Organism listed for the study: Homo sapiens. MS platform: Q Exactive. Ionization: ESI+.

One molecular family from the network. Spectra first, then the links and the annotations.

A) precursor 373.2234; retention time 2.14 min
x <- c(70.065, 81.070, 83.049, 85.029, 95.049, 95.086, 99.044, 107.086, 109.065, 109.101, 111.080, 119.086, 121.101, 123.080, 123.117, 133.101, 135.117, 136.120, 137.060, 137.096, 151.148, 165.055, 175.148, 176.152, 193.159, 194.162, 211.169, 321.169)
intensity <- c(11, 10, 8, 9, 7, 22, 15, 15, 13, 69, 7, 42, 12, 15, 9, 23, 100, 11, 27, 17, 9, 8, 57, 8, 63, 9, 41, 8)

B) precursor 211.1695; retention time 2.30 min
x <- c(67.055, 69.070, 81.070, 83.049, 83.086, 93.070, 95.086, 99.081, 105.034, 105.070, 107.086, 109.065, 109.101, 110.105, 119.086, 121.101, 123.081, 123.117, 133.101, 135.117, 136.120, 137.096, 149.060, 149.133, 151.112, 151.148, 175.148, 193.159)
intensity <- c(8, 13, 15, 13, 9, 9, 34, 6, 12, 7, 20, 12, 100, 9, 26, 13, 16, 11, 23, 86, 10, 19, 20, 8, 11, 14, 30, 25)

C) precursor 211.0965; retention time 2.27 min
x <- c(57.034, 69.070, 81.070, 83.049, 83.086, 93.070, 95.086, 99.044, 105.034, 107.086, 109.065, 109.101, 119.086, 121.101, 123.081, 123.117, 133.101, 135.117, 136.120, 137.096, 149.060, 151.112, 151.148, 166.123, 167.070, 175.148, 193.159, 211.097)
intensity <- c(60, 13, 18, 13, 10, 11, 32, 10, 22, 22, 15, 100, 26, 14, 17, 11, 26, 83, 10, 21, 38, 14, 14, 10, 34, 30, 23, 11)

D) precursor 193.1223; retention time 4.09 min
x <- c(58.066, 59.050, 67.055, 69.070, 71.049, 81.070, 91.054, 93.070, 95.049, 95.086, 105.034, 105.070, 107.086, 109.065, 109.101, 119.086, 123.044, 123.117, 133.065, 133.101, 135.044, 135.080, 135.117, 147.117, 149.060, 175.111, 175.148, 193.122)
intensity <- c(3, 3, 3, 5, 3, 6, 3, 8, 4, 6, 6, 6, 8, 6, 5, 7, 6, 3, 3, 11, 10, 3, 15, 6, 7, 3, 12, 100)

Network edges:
A vs B: delta m/z 162.054, +C6H10O5
A vs C: delta m/z 162.127, +C8H18O3
B vs D: delta m/z 18.047, +CH6

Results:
A: Level 2: C19H32O7 | [M+H]+ | CC1=C(CCC(C)OC2OC(CO)C(O)C(O)C2O)C(C)(C)CC(=O)C1 A positional isomer or stereoisomer could give the same spectrum.
B: Composition C13H23O2+; not identified further.
C: Composition C11H15O4+; not identified further. Likely class: Benzene and substituted derivatives.
D: Composition C12H17O2+; not identified further.
